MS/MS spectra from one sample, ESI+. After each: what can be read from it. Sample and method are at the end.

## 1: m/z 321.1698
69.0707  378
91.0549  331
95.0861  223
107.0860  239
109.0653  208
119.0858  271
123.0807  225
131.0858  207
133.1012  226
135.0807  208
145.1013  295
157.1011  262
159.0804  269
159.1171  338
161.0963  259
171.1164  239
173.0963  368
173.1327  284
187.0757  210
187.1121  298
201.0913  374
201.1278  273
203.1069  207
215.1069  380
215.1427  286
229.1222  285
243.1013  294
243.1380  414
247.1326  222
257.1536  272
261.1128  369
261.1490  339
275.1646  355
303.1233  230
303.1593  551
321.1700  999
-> C18H25O5+; most likely C18H24O5 as [M+H]+. No structure assigned. Confidence 0.86. Elutes at 472 s.
Assigned peaks: 69.0707 C5H9+; 91.0549 C7H7+; 95.0861 C7H11+; 107.0860 C8H11+; 109.0653 C7H9O+; 119.0858 C9H11+; 131.0858 C10H11+ (C8H14O5 lost); 135.0807 C9H11O+ (C9H14O4 lost); 145.1013 C11H13+ (C7H12O5 lost); 157.1011 C12H13+ (C6H12O5 lost); 159.0804 C11H11O+ (C7H14O4 lost); 159.1171 C12H15+ (C6H10O5 lost); 161.0963 C11H13O+ (C7H12O4 lost); 173.0963 C12H13O+ (C6H12O4 lost); 173.1327 C13H17+ (C5H8O5 lost); 187.0757 C12H11O2+ (C6H14O3 lost); 187.1121 C13H15O+ (C5H10O4 lost); 201.0913 C13H13O2+ (C5H12O3 lost); 201.1278 C14H17O+ (C4H8O4 lost); 203.1069 C13H15O2+ (C5H10O3 lost); 215.1069 C14H15O2+ (C4H10O3 lost); 215.1427 C15H19O+ (C3H6O4 lost); 229.1222 C15H17O2+ (C3H8O3 lost); 243.1013 C15H15O3+ (C3H10O2 lost); 243.1380 C16H19O2+ (C2H6O3 lost); 247.1326 C15H19O3+ (C3H6O2 lost); 257.1536 C17H21O2+ (CH2O2 + H2O lost); 261.1128 C15H17O4+ (C3H8O lost); 261.1490 C16H21O3+ (C2H4O2 lost); 275.1646 C17H23O3+ (CH2O2 lost); 303.1593 C18H23O4+ (H2O lost); 321.1700 C18H25O5+ (precursor)

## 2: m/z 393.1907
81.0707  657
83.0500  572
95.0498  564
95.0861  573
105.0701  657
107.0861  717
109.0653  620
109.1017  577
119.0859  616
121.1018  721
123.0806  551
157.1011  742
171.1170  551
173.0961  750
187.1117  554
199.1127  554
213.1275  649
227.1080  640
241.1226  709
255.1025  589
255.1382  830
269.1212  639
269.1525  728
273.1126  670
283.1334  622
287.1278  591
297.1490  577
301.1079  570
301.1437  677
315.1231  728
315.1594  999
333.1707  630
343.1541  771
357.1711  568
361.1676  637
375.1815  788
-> Unassigned. Elutes at 477 s.

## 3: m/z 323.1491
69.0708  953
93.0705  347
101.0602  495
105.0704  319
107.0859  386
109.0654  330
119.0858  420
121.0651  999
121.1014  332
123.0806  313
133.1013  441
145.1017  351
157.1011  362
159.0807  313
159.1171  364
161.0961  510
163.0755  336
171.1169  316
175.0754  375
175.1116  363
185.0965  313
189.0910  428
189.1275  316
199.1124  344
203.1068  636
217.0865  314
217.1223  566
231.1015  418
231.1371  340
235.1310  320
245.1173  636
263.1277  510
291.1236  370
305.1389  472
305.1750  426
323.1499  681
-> C17H23O6+; most likely C17H22O6 as [M+H]+. No structure assigned. Confidence 0.93. Elutes at 472 s.
Assigned peaks: 69.0708 C5H9+; 93.0705 C7H9+; 101.0602 C5H9O2+; 105.0704 C8H9+; 107.0859 C8H11+; 109.0654 C7H9O+; 119.0858 C9H11+; 121.0651 C8H9O+; 145.1017 C11H13+ (C6H10O6 lost); 157.1011 C12H13+ (C5H10O6 lost); 159.0807 C11H11O+ (C6H12O5 lost); 159.1171 C12H15+ (C5H8O6 lost); 161.0961 C11H13O+ (C6H10O5 lost); 163.0755 C10H11O2+ (C7H12O4 lost); 171.1169 C13H15+ (C4H8O6 lost); 175.0754 C11H11O2+ (C6H12O4 lost); 175.1116 C12H15O+ (C5H8O5 lost); 185.0965 C13H13O+ (C4H10O5 lost); 189.0910 C12H13O2+ (C5H10O4 lost); 189.1275 C13H17O+ (C4H6O5 lost); 199.1124 C14H15O+ (C3H8O5 lost); 203.1068 C13H15O2+ (C4H8O4 lost); 217.0865 C13H13O3+ (C4H10O3 lost); 217.1223 C14H17O2+ (C3H6O4 lost); 231.1015 C14H15O3+ (C3H8O3 lost); 245.1173 C15H17O3+ (C2H6O3 lost); 263.1277 C15H19O4+ (C2H4O2 lost); 291.1236 C16H19O5+ (CH4O lost); 305.1389 C17H21O5+ (H2O lost); 323.1499 C17H23O6+ (precursor)

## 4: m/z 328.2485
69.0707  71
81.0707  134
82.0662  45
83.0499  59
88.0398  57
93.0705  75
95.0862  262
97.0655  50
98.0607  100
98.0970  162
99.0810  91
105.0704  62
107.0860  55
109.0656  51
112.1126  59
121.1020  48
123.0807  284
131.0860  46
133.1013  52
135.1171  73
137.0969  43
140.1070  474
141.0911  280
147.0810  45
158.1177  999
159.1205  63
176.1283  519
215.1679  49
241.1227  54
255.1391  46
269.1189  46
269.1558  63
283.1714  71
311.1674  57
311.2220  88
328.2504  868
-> Composition C18H34NO4+; not identified further. Confidence 1.00. Elutes at 478 s.
Assigned peaks: 69.0707 C5H9+; 81.0707 C6H9+; 82.0662 C5H8N+; 83.0499 C5H7O+; 88.0398 C3H6NO2+; 93.0705 C7H9+; 95.0862 C7H11+; 97.0655 C6H9O+; 98.0607 C5H8NO+; 98.0970 C6H12N+; 99.0810 C6H11O+; 105.0704 C8H9+; 107.0860 C8H11+; 109.0656 C7H9O+; 112.1126 C7H14N+; 131.0860 C10H11+ (C8H23NO4 lost); 135.1171 C10H15+ (C8H19NO4 lost); 137.0969 C9H13O+ (C9H21NO3 lost); 140.1070 C8H14NO+ (C10H20O3 lost); 141.0911 C8H13O2+ (C10H21NO2 lost); 147.0810 C10H11O+ (C8H23NO3 lost); 158.1177 C8H16NO2+ (C10H18O2 lost); 176.1283 C8H18NO3+ (C10H16O lost); 311.2220 C18H31O4+ (NH3 lost); 328.2504 C18H34NO4+ (precursor)

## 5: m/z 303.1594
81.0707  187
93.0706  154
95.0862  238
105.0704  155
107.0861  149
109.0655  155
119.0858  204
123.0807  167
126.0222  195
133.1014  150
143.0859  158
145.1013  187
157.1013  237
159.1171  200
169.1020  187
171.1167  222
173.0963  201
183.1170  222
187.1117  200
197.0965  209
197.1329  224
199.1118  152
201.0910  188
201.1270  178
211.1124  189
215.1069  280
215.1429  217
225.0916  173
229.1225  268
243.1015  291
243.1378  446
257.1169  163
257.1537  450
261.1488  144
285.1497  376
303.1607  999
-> Composition C18H23O4+; not identified further. Confidence 1.00. Elutes at 465 s.
Assigned peaks: 81.0707 C6H9+; 93.0706 C7H9+; 95.0862 C7H11+; 105.0704 C8H9+ (C10H14O4 lost); 107.0861 C8H11+ (C10H12O4 lost); 109.0655 C7H9O+ (C11H14O3 lost); 119.0858 C9H11+ (C9H12O4 lost); 143.0859 C11H11+ (C7H12O4 lost); 145.1013 C11H13+ (C7H10O4 lost); 157.1013 C12H13+ (C6H10O4 lost); 159.1171 C12H15+ (C6H8O4 lost); 169.1020 C13H13+ (C5H10O4 lost); 171.1167 C13H15+ (C5H8O4 lost); 173.0963 C12H13O+ (C6H10O3 lost); 183.1170 C14H15+ (C4H8O4 lost); 187.1117 C13H15O+ (C5H8O3 lost); 197.0965 C14H13O+ (C4H10O3 lost); 197.1329 C15H17+ (C3H6O4 lost); 199.1118 C14H15O+ (C4H8O3 lost); 201.0910 C13H13O2+ (C5H10O2 lost); 201.1270 C14H17O+ (C4H6O3 lost); 211.1124 C15H15O+ (C3H8O3 lost); 215.1069 C14H15O2+ (C4H8O2 lost); 215.1429 C15H19O+ (C3H4O3 lost); 225.0916 C15H13O2+ (C3H10O2 lost); 229.1225 C15H17O2+ (C3H6O2 lost); 243.1015 C15H15O3+ (C3H8O lost); 243.1378 C16H19O2+ (C2H4O2 lost); 257.1169 C16H17O3+ (C2H6O lost); 257.1537 C17H21O2+ (CH2O2 lost); 261.1488 C16H21O3+ (C2H2O lost); 285.1497 C18H21O3+ (H2O lost); 303.1607 C18H23O4+ (precursor)

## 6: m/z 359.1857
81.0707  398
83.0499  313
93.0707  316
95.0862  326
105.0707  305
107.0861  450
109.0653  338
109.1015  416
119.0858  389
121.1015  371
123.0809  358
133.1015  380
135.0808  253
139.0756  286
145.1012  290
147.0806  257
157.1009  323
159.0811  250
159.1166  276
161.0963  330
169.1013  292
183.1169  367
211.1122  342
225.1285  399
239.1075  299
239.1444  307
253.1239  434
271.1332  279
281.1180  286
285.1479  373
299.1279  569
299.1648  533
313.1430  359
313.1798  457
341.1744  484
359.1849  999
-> Composition C21H27O5+; not identified further. Confidence 0.99. Elutes at 479 s.
Assigned peaks: 81.0707 C6H9+; 83.0499 C5H7O+; 93.0707 C7H9+; 95.0862 C7H11+; 105.0707 C8H9+; 107.0861 C8H11+; 109.0653 C7H9O+; 109.1015 C8H13+; 119.0858 C9H11+; 135.0808 C9H11O+; 139.0756 C8H11O2+; 145.1012 C11H13+; 147.0806 C10H11O+; 157.1009 C12H13+; 159.0811 C11H11O+; 159.1166 C12H15+; 161.0963 C11H13O+ (C10H14O4 lost); 169.1013 C13H13+ (C8H14O5 lost); 183.1169 C14H15+ (C7H12O5 lost); 211.1122 C15H15O+ (C6H12O4 lost); 225.1285 C16H17O+ (C5H10O4 lost); 239.1075 C16H15O2+ (C5H12O3 lost); 239.1444 C17H19O+ (C4H8O4 lost); 253.1239 C17H17O2+ (C4H10O3 lost); 271.1332 C17H19O3+ (C4H8O2 lost); 281.1180 C18H17O3+ (C3H10O2 lost); 299.1279 C18H19O4+ (C3H8O lost); 299.1648 C19H23O3+ (C2H4O2 lost); 313.1430 C19H21O4+ (C2H6O lost); 313.1798 C20H25O3+ (CH2O2 lost); 341.1744 C21H25O4+ (H2O lost); 359.1849 C21H27O5+ (precursor)

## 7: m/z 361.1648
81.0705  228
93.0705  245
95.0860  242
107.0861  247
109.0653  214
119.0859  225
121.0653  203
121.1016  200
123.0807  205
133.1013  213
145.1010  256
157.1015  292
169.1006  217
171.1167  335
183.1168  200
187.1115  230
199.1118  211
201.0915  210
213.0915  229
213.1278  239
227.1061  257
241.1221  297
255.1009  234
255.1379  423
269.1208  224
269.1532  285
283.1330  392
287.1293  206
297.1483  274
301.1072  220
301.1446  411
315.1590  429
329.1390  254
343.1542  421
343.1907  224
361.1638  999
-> Composition C20H25O6+; not identified further. Confidence 1.00. Elutes at 475 s.
Assigned peaks: 81.0705 C6H9+; 93.0705 C7H9+; 95.0860 C7H11+; 107.0861 C8H11+; 109.0653 C7H9O+; 119.0859 C9H11+; 121.0653 C8H9O+; 145.1010 C11H13+; 157.1015 C12H13+; 171.1167 C13H15+ (C7H10O6 lost); 183.1168 C14H15+ (C6H10O6 lost); 187.1115 C13H15O+ (C7H10O5 lost); 199.1118 C14H15O+ (C6H10O5 lost); 201.0915 C13H13O2+ (C7H12O4 lost); 213.0915 C14H13O2+ (C6H12O4 lost); 213.1278 C15H17O+ (C5H8O5 lost); 241.1221 C16H17O2+ (C4H8O4 lost); 255.1379 C17H19O2+ (C3H6O4 lost); 269.1532 C18H21O2+ (C2H4O4 lost); 283.1330 C18H19O3+ (C2H6O3 lost); 287.1293 C17H19O4+ (C3H6O2 lost); 297.1483 C19H21O3+ (CH2O2 + H2O lost); 301.1072 C17H17O5+ (C3H8O lost); 301.1446 C18H21O4+ (C2H4O2 lost); 315.1590 C19H23O4+ (CH2O2 lost); 329.1390 C19H21O5+ (CH4O lost); 343.1542 C20H23O5+ (H2O lost); 361.1638 C20H25O6+ (precursor)

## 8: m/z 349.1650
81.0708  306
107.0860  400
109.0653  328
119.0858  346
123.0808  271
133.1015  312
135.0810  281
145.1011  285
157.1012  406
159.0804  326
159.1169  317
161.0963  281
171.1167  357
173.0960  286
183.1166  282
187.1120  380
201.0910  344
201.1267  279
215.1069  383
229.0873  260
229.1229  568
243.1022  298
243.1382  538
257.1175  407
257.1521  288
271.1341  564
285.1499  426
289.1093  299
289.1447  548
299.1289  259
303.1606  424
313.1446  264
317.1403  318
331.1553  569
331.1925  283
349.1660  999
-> C19H25O6+; most likely C19H24O6 as [M+H]+. No structure assigned. Confidence 0.72. Elutes at 467 s.
Assigned peaks: 81.0708 C6H9+; 107.0860 C8H11+; 109.0653 C7H9O+; 119.0858 C9H11+; 135.0810 C9H11O+; 145.1011 C11H13+; 157.1012 C12H13+ (C7H12O6 lost); 159.0804 C11H11O+ (C8H14O5 lost); 159.1169 C12H15+ (C7H10O6 lost); 161.0963 C11H13O+ (C8H12O5 lost); 171.1167 C13H15+ (C6H10O6 lost); 173.0960 C12H13O+ (C7H12O5 lost); 183.1166 C14H15+ (C5H10O6 lost); 187.1120 C13H15O+ (C6H10O5 lost); 201.0910 C13H13O2+ (C6H12O4 lost); 215.1069 C14H15O2+ (C5H10O4 lost); 229.0873 C14H13O3+ (C5H12O3 lost); 229.1229 C15H17O2+ (C4H8O4 lost); 243.1022 C15H15O3+ (C4H10O3 lost); 243.1382 C16H19O2+ (C3H6O4 lost); 257.1175 C16H17O3+ (C3H8O3 lost); 271.1341 C17H19O3+ (C2H6O3 lost); 285.1499 C18H21O3+ (CH2O2 + H2O lost); 289.1093 C16H17O5+ (C3H8O lost); 289.1447 C17H21O4+ (C2H4O2 lost); 299.1289 C18H19O4+ (CH6O2 lost); 303.1606 C18H23O4+ (CH2O2 lost); 313.1446 C19H21O4+ (2 H2O lost); 317.1403 C18H21O5+ (CH4O lost); 331.1553 C19H23O5+ (H2O lost); 349.1660 C19H25O6+ (precursor)

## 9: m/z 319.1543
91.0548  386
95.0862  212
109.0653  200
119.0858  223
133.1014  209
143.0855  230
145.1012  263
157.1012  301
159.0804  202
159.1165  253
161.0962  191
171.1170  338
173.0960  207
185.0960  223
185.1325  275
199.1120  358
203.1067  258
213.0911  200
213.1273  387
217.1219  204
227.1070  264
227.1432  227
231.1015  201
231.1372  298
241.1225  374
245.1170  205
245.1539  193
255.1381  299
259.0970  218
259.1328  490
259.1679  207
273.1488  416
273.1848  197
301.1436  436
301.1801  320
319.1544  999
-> Composition C18H23O5+; not identified further. Confidence 1.00. Elutes at 480 s.
Assigned peaks: 91.0548 C7H7+; 95.0862 C7H11+; 109.0653 C7H9O+; 119.0858 C9H11+; 143.0855 C11H11+ (C7H12O5 lost); 145.1012 C11H13+ (C7H10O5 lost); 157.1012 C12H13+ (C6H10O5 lost); 159.0804 C11H11O+ (C7H12O4 lost); 159.1165 C12H15+ (C6H8O5 lost); 161.0962 C11H13O+ (C7H10O4 lost); 171.1170 C13H15+ (C5H8O5 lost); 173.0960 C12H13O+ (C6H10O4 lost); 185.0960 C13H13O+ (C5H10O4 lost); 185.1325 C14H17+ (C4H6O5 lost); 199.1120 C14H15O+ (C4H8O4 lost); 203.1067 C13H15O2+ (C5H8O3 lost); 213.0911 C14H13O2+ (C4H10O3 lost); 213.1273 C15H17O+ (C3H6O4 lost); 217.1219 C14H17O2+ (C4H6O3 lost); 227.1070 C15H15O2+ (C3H8O3 lost); 227.1432 C16H19O+ (C2H4O4 lost); 231.1015 C14H15O3+ (C4H8O2 lost); 241.1225 C16H17O2+ (C2H6O3 lost); 245.1170 C15H17O3+ (C3H6O2 lost); 245.1539 C16H21O2+ (C2H2O3 lost); 255.1381 C17H19O2+ (CH2O2 + H2O lost); 259.0970 C15H15O4+ (C3H8O lost); 259.1328 C16H19O3+ (C2H4O2 lost); 273.1488 C17H21O3+ (CH2O2 lost); 301.1436 C18H21O4+ (H2O lost); 319.1544 C18H23O5+ (precursor)

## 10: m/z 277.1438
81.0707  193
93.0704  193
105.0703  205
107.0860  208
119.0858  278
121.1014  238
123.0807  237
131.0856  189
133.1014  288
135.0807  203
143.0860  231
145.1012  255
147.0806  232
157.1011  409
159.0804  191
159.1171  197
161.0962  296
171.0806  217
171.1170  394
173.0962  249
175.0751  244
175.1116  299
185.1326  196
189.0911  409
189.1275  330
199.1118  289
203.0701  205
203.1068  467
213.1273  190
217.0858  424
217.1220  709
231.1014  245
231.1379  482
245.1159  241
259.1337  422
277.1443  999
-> Composition C16H21O4+; not identified further. Confidence 1.00. Elutes at 486 s.
Assigned peaks: 81.0707 C6H9+ (C10H12O4 lost); 93.0704 C7H9+ (C9H12O4 lost); 105.0703 C8H9+ (C8H12O4 lost); 107.0860 C8H11+ (C8H10O4 lost); 119.0858 C9H11+ (C7H10O4 lost); 131.0856 C10H11+ (C6H10O4 lost); 135.0807 C9H11O+ (C7H10O3 lost); 143.0860 C11H11+ (C5H10O4 lost); 145.1012 C11H13+ (C5H8O4 lost); 147.0806 C10H11O+ (C6H10O3 lost); 157.1011 C12H13+ (C4H8O4 lost); 159.0804 C11H11O+ (C5H10O3 lost); 159.1171 C12H15+ (C4H6O4 lost); 161.0962 C11H13O+ (C5H8O3 lost); 171.0806 C12H11O+ (C4H10O3 lost); 171.1170 C13H15+ (C3H6O4 lost); 173.0962 C12H13O+ (C4H8O3 lost); 175.0751 C11H11O2+ (C5H10O2 lost); 175.1116 C12H15O+ (C4H6O3 lost); 185.1326 C14H17+ (C2H4O4 lost); 189.0911 C12H13O2+ (C4H8O2 lost); 189.1275 C13H17O+ (C3H4O3 lost); 199.1118 C14H15O+ (C2H6O3 lost); 203.0701 C12H11O3+ (C4H10O lost); 203.1068 C13H15O2+ (C3H6O2 lost); 213.1273 C15H17O+ (CH2O2 + H2O lost); 217.0858 C13H13O3+ (C3H8O lost); 217.1220 C14H17O2+ (C2H4O2 lost); 231.1014 C14H15O3+ (C2H6O lost); 231.1379 C15H19O2+ (CH2O2 lost); 259.1337 C16H19O3+ (H2O lost); 277.1443 C16H21O4+ (precursor)

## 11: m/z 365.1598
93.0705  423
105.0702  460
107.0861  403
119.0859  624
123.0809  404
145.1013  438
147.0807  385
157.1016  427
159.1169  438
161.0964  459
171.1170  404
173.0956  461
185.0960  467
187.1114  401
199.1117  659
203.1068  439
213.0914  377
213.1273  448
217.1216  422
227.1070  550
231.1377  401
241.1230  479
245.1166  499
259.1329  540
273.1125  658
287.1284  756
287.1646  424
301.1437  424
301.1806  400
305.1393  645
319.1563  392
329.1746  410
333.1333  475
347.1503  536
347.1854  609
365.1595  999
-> C19H25O7+; most likely C19H24O7 as [M+H]+. No structure assigned. Confidence 0.83. Elutes at 474 s.
Assigned peaks: 93.0705 C7H9+; 105.0702 C8H9+; 107.0861 C8H11+; 119.0859 C9H11+; 145.1013 C11H13+; 147.0807 C10H11O+; 157.1016 C12H13+; 159.1169 C12H15+; 161.0964 C11H13O+; 171.1170 C13H15+ (C6H10O7 lost); 185.0960 C13H13O+ (C6H12O6 lost); 187.1114 C13H15O+ (C6H10O6 lost); 199.1117 C14H15O+ (C5H10O6 lost); 203.1068 C13H15O2+ (C6H10O5 lost); 213.0914 C14H13O2+ (C5H12O5 lost); 213.1273 C15H17O+ (C4H8O6 lost); 227.1070 C15H15O2+ (C4H10O5 lost); 231.1377 C15H19O2+ (C4H6O5 lost); 241.1230 C16H17O2+ (C3H8O5 lost); 259.1329 C16H19O3+ (C3H6O4 lost); 273.1125 C16H17O4+ (C3H8O3 lost); 287.1284 C17H19O4+ (C2H6O3 lost); 287.1646 C18H23O3+ (CH2O4 lost); 301.1437 C18H21O4+ (CH2O2 + H2O lost); 305.1393 C17H21O5+ (C2H4O2 lost); 319.1563 C18H23O5+ (CH2O2 lost); 333.1333 C18H21O6+ (CH4O lost); 347.1503 C19H23O6+ (H2O lost); 365.1595 C19H25O7+ (precursor)

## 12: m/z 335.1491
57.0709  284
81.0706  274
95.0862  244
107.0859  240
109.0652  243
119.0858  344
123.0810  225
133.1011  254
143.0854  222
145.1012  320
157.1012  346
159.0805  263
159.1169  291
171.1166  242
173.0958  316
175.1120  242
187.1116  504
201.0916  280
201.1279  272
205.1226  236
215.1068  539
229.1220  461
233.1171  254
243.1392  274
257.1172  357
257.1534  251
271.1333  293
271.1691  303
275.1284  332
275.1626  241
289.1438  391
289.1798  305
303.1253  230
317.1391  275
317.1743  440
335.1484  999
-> Composition C18H23O6+; not identified further. Confidence 1.00. Elutes at 467 s.
Assigned peaks: 57.0709 C4H9+; 81.0706 C6H9+; 95.0862 C7H11+; 107.0859 C8H11+; 109.0652 C7H9O+; 119.0858 C9H11+; 143.0854 C11H11+ (C7H12O6 lost); 145.1012 C11H13+ (C7H10O6 lost); 157.1012 C12H13+ (C6H10O6 lost); 159.0805 C11H11O+ (C7H12O5 lost); 159.1169 C12H15+ (C6H8O6 lost); 171.1166 C13H15+ (C5H8O6 lost); 173.0958 C12H13O+ (C6H10O5 lost); 175.1120 C12H15O+ (C6H8O5 lost); 187.1116 C13H15O+ (C5H8O5 lost); 201.0916 C13H13O2+ (C5H10O4 lost); 201.1279 C14H17O+ (C4H6O5 lost); 205.1226 C13H17O2+ (C5H6O4 lost); 215.1068 C14H15O2+ (C4H8O4 lost); 229.1220 C15H17O2+ (C3H6O4 lost); 233.1171 C14H17O3+ (C4H6O3 lost); 243.1392 C16H19O2+ (C2H4O4 lost); 257.1172 C16H17O3+ (C2H6O3 lost); 257.1534 C17H21O2+ (CH2O4 lost); 271.1333 C17H19O3+ (CH2O2 + H2O lost); 275.1284 C16H19O4+ (C2H4O2 lost); 289.1438 C17H21O4+ (CH2O2 lost); 303.1253 C17H19O5+ (CH4O lost); 317.1391 C18H21O5+ (H2O lost); 335.1484 C18H23O6+ (precursor)

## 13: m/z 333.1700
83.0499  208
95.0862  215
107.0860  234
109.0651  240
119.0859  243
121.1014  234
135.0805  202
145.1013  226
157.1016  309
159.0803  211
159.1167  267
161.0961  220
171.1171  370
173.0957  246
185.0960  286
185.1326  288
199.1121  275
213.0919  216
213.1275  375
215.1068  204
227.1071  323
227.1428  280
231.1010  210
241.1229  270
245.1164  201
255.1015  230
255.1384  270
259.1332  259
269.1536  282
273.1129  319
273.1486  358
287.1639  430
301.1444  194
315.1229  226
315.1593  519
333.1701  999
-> Composition C19H25O5+; not identified further. Confidence 1.00. Elutes at 471 s.
Assigned peaks: 83.0499 C5H7O+; 95.0862 C7H11+; 107.0860 C8H11+; 109.0651 C7H9O+; 119.0859 C9H11+; 135.0805 C9H11O+ (C10H14O4 lost); 145.1013 C11H13+ (C8H12O5 lost); 157.1016 C12H13+ (C7H12O5 lost); 159.0803 C11H11O+ (C8H14O4 lost); 159.1167 C12H15+ (C7H10O5 lost); 161.0961 C11H13O+ (C8H12O4 lost); 171.1171 C13H15+ (C6H10O5 lost); 173.0957 C12H13O+ (C7H12O4 lost); 185.0960 C13H13O+ (C6H12O4 lost); 185.1326 C14H17+ (C5H8O5 lost); 199.1121 C14H15O+ (C5H10O4 lost); 213.0919 C14H13O2+ (C5H12O3 lost); 213.1275 C15H17O+ (C4H8O4 lost); 215.1068 C14H15O2+ (C5H10O3 lost); 227.1071 C15H15O2+ (C4H10O3 lost); 227.1428 C16H19O+ (C3H6O4 lost); 241.1229 C16H17O2+ (C3H8O3 lost); 255.1015 C16H15O3+ (C3H10O2 lost); 255.1384 C17H19O2+ (C2H6O3 lost); 259.1332 C16H19O3+ (C3H6O2 lost); 269.1536 C18H21O2+ (CH2O2 + H2O lost); 273.1129 C16H17O4+ (C3H8O lost); 273.1486 C17H21O3+ (C2H4O2 lost); 287.1639 C18H23O3+ (CH2O2 lost); 301.1444 C18H21O4+ (CH4O lost); 315.1593 C19H23O4+ (H2O lost); 333.1701 C19H25O5+ (precursor)

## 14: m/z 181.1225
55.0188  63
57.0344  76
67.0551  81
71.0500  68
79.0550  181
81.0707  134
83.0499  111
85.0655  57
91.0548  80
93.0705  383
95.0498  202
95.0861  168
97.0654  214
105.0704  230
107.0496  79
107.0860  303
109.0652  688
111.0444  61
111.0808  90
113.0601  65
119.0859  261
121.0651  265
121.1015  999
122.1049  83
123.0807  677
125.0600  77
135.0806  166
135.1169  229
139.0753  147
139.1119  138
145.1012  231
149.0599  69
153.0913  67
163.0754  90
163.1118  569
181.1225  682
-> Composition C11H17O2+; not identified further. Confidence 1.00. Elutes at 468 s.
Assigned peaks: 55.0188 C3H3O+ (C8H14O lost); 57.0344 C3H5O+ (C8H12O lost); 67.0551 C5H7+ (C6H10O2 lost); 71.0500 C4H7O+ (C7H10O lost); 79.0550 C6H7+ (C5H10O2 lost); 81.0707 C6H9+ (C5H8O2 lost); 83.0499 C5H7O+ (C6H10O lost); 85.0655 C5H9O+ (C6H8O lost); 91.0548 C7H7+ (C4H10O2 lost); 93.0705 C7H9+ (C4H8O2 lost); 95.0498 C6H7O+ (C5H10O lost); 95.0861 C7H11+ (C4H6O2 lost); 97.0654 C6H9O+ (C5H8O lost); 105.0704 C8H9+ (C3H8O2 lost); 107.0496 C7H7O+ (C4H10O lost); 107.0860 C8H11+ (C3H6O2 lost); 109.0652 C7H9O+ (C4H8O lost); 111.0444 C6H7O2+ (C5H10 lost); 111.0808 C7H11O+ (C4H6O lost); 113.0601 C6H9O2+ (C5H8 lost); 119.0859 C9H11+ (C2H6O2 lost); 121.0651 C8H9O+ (C3H8O lost); 125.0600 C7H9O2+ (C4H8 lost); 135.0806 C9H11O+ (C2H6O lost); 135.1169 C10H15+ (CH2O2 lost); 139.0753 C8H11O2+ (C3H6 lost); 139.1119 C9H15O+ (C2H2O lost); 145.1012 C11H13+ (2 H2O lost); 153.0913 C9H13O2+ (C2H4 lost); 163.1118 C11H15O+ (H2O lost); 181.1225 C11H17O2+ (precursor)

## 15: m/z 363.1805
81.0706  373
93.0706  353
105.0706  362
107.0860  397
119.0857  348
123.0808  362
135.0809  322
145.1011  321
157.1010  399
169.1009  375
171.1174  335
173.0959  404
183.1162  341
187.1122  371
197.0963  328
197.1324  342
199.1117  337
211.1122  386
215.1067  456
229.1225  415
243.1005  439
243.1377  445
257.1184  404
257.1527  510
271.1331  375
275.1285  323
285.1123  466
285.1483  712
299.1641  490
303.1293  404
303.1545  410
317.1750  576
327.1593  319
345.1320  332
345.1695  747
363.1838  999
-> C20H27O6+; most likely C20H26O6 as [M+H]+. No structure assigned. Confidence 0.87. Elutes at 486 s.
Assigned peaks: 81.0706 C6H9+; 93.0706 C7H9+; 105.0706 C8H9+; 107.0860 C8H11+; 119.0857 C9H11+; 135.0809 C9H11O+; 145.1011 C11H13+; 157.1010 C12H13+; 169.1009 C13H13+ (C7H14O6 lost); 171.1174 C13H15+ (C7H12O6 lost); 173.0959 C12H13O+ (C8H14O5 lost); 187.1122 C13H15O+ (C7H12O5 lost); 197.0963 C14H13O+ (C6H14O5 lost); 197.1324 C15H17+ (C5H10O6 lost); 199.1117 C14H15O+ (C6H12O5 lost); 211.1122 C15H15O+ (C5H12O5 lost); 215.1067 C14H15O2+ (C6H12O4 lost); 229.1225 C15H17O2+ (C5H10O4 lost); 243.1377 C16H19O2+ (C4H8O4 lost); 257.1184 C16H17O3+ (C4H10O3 lost); 271.1331 C17H19O3+ (C3H8O3 lost); 275.1285 C16H19O4+ (C4H8O2 lost); 285.1123 C17H17O4+ (C3H10O2 lost); 285.1483 C18H21O3+ (C2H6O3 lost); 299.1641 C19H23O3+ (CH2O2 + H2O lost); 317.1750 C19H25O4+ (CH2O2 lost); 327.1593 C20H23O4+ (2 H2O lost); 345.1695 C20H25O5+ (H2O lost); 363.1838 C20H27O6+ (precursor)

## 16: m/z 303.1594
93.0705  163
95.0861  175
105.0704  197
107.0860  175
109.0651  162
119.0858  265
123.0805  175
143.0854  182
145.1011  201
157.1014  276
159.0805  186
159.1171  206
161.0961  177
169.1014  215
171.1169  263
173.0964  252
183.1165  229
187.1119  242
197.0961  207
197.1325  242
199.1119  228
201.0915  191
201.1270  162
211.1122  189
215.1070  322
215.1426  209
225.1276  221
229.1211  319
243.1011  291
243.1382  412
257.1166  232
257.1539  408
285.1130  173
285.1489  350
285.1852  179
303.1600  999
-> Composition C18H23O4+; not identified further. Confidence 1.00. Elutes at 476 s.
Assigned peaks: 93.0705 C7H9+; 95.0861 C7H11+; 105.0704 C8H9+ (C10H14O4 lost); 107.0860 C8H11+ (C10H12O4 lost); 109.0651 C7H9O+ (C11H14O3 lost); 119.0858 C9H11+ (C9H12O4 lost); 143.0854 C11H11+ (C7H12O4 lost); 145.1011 C11H13+ (C7H10O4 lost); 157.1014 C12H13+ (C6H10O4 lost); 159.0805 C11H11O+ (C7H12O3 lost); 159.1171 C12H15+ (C6H8O4 lost); 161.0961 C11H13O+ (C7H10O3 lost); 169.1014 C13H13+ (C5H10O4 lost); 171.1169 C13H15+ (C5H8O4 lost); 173.0964 C12H13O+ (C6H10O3 lost); 183.1165 C14H15+ (C4H8O4 lost); 187.1119 C13H15O+ (C5H8O3 lost); 197.0961 C14H13O+ (C4H10O3 lost); 197.1325 C15H17+ (C3H6O4 lost); 199.1119 C14H15O+ (C4H8O3 lost); 201.0915 C13H13O2+ (C5H10O2 lost); 201.1270 C14H17O+ (C4H6O3 lost); 211.1122 C15H15O+ (C3H8O3 lost); 215.1070 C14H15O2+ (C4H8O2 lost); 215.1426 C15H19O+ (C3H4O3 lost); 225.1276 C16H17O+ (C2H6O3 lost); 243.1011 C15H15O3+ (C3H8O lost); 243.1382 C16H19O2+ (C2H4O2 lost); 257.1539 C17H21O2+ (CH2O2 lost); 285.1489 C18H21O3+ (H2O lost); 303.1600 C18H23O4+ (precursor)

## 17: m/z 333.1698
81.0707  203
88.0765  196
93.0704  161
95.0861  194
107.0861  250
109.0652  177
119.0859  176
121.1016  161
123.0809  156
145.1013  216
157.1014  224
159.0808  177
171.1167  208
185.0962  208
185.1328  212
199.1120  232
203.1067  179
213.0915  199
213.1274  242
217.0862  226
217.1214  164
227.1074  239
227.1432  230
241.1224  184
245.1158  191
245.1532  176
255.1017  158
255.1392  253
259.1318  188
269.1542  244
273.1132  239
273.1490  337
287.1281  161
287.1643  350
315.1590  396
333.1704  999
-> Composition C19H25O5+; not identified further. Confidence 1.00. Elutes at 481 s.
Assigned peaks: 81.0707 C6H9+; 93.0704 C7H9+; 95.0861 C7H11+; 107.0861 C8H11+; 109.0652 C7H9O+; 119.0859 C9H11+; 145.1013 C11H13+ (C8H12O5 lost); 157.1014 C12H13+ (C7H12O5 lost); 159.0808 C11H11O+ (C8H14O4 lost); 171.1167 C13H15+ (C6H10O5 lost); 185.0962 C13H13O+ (C6H12O4 lost); 185.1328 C14H17+ (C5H8O5 lost); 199.1120 C14H15O+ (C5H10O4 lost); 203.1067 C13H15O2+ (C6H10O3 lost); 213.0915 C14H13O2+ (C5H12O3 lost); 213.1274 C15H17O+ (C4H8O4 lost); 217.0862 C13H13O3+ (C6H12O2 lost); 227.1074 C15H15O2+ (C4H10O3 lost); 227.1432 C16H19O+ (C3H6O4 lost); 241.1224 C16H17O2+ (C3H8O3 lost); 245.1532 C16H21O2+ (C3H4O3 lost); 255.1017 C16H15O3+ (C3H10O2 lost); 255.1392 C17H19O2+ (C2H6O3 lost); 269.1542 C18H21O2+ (CH2O2 + H2O lost); 273.1132 C16H17O4+ (C3H8O lost); 273.1490 C17H21O3+ (C2H4O2 lost); 287.1281 C17H19O4+ (C2H6O lost); 287.1643 C18H23O3+ (CH2O2 lost); 315.1590 C19H23O4+ (H2O lost); 333.1704 C19H25O5+ (precursor)

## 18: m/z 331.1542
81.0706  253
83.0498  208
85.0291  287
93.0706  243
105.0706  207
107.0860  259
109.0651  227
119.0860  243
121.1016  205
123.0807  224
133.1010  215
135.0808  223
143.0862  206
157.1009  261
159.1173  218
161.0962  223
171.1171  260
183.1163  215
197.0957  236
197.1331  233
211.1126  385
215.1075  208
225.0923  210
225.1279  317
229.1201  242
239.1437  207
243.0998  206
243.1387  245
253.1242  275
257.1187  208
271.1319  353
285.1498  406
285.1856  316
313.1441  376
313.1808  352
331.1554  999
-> Composition C19H23O5+; not identified further. Confidence 1.00. Elutes at 475 s.
Assigned peaks: 81.0706 C6H9+; 83.0498 C5H7O+; 85.0291 C4H5O2+; 93.0706 C7H9+; 105.0706 C8H9+; 107.0860 C8H11+; 109.0651 C7H9O+; 119.0860 C9H11+; 135.0808 C9H11O+ (C10H12O4 lost); 143.0862 C11H11+ (C8H12O5 lost); 157.1009 C12H13+ (C7H10O5 lost); 159.1173 C12H15+ (C7H8O5 lost); 161.0962 C11H13O+ (C8H10O4 lost); 171.1171 C13H15+ (C6H8O5 lost); 197.0957 C14H13O+ (C5H10O4 lost); 197.1331 C15H17+ (C4H6O5 lost); 211.1126 C15H15O+ (C4H8O4 lost); 215.1075 C14H15O2+ (C5H8O3 lost); 225.0923 C15H13O2+ (C4H10O3 lost); 225.1279 C16H17O+ (C3H6O4 lost); 239.1437 C17H19O+ (C2H4O4 lost); 243.1387 C16H19O2+ (C3H4O3 lost); 253.1242 C17H17O2+ (C2H6O3 lost); 257.1187 C16H17O3+ (C3H6O2 lost); 285.1498 C18H21O3+ (CH2O2 lost); 313.1441 C19H21O4+ (H2O lost); 331.1554 C19H23O5+ (precursor)

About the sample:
Listed for the study as a whole: Synechococcus, environmental samples
Acquired on: Q Exactive
Sample: method: Pos mode, MS2; material: marine DOM
Project: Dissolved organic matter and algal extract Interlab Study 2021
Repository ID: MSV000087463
